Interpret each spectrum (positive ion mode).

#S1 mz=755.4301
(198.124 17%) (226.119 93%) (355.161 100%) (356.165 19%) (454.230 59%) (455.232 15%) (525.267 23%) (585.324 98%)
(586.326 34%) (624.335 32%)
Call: C34H59N8O11+; most likely C34H58N8O11 as [M+H]+. No structure assigned. It comes off at 249 s.
Peaks:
- 226.119 C10H16N3O3+
- 198.124 C9H16N3O2+

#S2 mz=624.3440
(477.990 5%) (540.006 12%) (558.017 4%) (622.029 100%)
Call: Unknown. It comes off at 272 s.

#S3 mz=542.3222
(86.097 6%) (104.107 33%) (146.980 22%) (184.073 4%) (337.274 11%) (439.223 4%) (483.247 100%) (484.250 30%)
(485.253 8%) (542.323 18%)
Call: C26H50NNaO7P+; most likely C26H50NO7P as [M+Na]+. No structure assigned. Likely class: Glycerophospholipids. It comes off at 413 s.
Peaks:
- 542.323 C26H50NNaO7P+ precursor
- 483.247 C23H41NaO7P+
- 439.223 C21H37NaO6P+
- 337.274 C21H37O3+
- 104.107 C5H14NO+
- 86.097 C5H12N+

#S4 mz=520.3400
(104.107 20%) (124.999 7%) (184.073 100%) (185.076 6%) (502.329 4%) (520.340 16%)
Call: [M+H]+ of LPC 18:2, C26H50NO7P (rule-based lipid annotation). Double-bond position and branching are not determined. It comes off at 413 s.
Peaks:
- 520.340 C26H51NO7P+ precursor
- 502.329 C26H49NO6P+
- 184.073 C5H15NO4P+
- 124.999 C2H6O4P+
- 104.107 C5H14NO+

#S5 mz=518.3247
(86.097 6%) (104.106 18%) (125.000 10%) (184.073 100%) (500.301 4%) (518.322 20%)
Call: lysophosphatidylcholine; LPC 18:3; C26H48NO7P; [M+H]+. It comes off at 395 s.
Peaks:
- 518.322 C26H49NO7P+ precursor
- 184.073 C5H15NO4P+
- 125.000 C2H6O4P+
- 104.106 C5H14NO+
- 86.097 C5H12N+

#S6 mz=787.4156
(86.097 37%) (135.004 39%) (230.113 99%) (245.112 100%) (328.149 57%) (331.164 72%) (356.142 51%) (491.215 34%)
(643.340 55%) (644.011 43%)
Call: Unknown. It comes off at 286 s.

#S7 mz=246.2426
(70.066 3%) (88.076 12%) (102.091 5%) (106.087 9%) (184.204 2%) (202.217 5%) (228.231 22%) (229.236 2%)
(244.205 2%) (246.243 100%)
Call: Ion formula C14H32NO2+; adduct and structure open. Likely class: Fatty Acyls. It comes off at 311 s.
Peaks:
- 246.243 C14H32NO2+ precursor
- 228.231 C14H30NO+
- 202.217 C12H28NO+

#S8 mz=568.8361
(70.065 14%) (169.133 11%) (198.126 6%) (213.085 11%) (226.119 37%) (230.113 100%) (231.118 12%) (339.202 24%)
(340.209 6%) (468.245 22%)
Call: No confident match or formula. It comes off at 243 s.

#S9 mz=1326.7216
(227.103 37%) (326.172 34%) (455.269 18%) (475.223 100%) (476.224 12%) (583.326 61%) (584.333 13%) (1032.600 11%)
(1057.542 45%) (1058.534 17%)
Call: Unknown. It comes off at 322 s.

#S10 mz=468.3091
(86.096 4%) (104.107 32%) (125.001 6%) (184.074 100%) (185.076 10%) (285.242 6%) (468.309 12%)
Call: [M+H]+ of LPC 14:0, C22H46NO7P (rule-based lipid annotation). Branching and the place of the chain on the backbone are not determined. It comes off at 390 s.
Peaks:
- 468.309 C22H47NO7P+ precursor
- 285.242 C17H33O3+
- 184.074 C5H15NO4P+
- 104.107 C5H14NO+
- 86.096 C5H12N+

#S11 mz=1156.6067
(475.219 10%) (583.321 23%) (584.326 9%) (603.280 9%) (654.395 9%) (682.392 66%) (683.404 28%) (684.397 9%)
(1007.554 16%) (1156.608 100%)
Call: Not annotated. It comes off at 283 s.

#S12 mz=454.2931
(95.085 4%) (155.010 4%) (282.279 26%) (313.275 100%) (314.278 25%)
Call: Level 3: LPE 16:0 | C21H44NO7P | [M+H]+. Branching and the place of the chain on the backbone are not determined. It comes off at 423 s.
Peaks:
- 313.275 C19H37O3+
- 282.279 C18H36NO+
- 155.010 C3H8O5P+
- 95.085 C7H11+

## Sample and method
Source given for the study: food metagenome
Instrument: maXis
Run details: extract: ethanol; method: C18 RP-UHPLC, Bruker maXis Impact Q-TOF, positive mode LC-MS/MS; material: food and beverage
Project: Global Foodomics dataset 3500
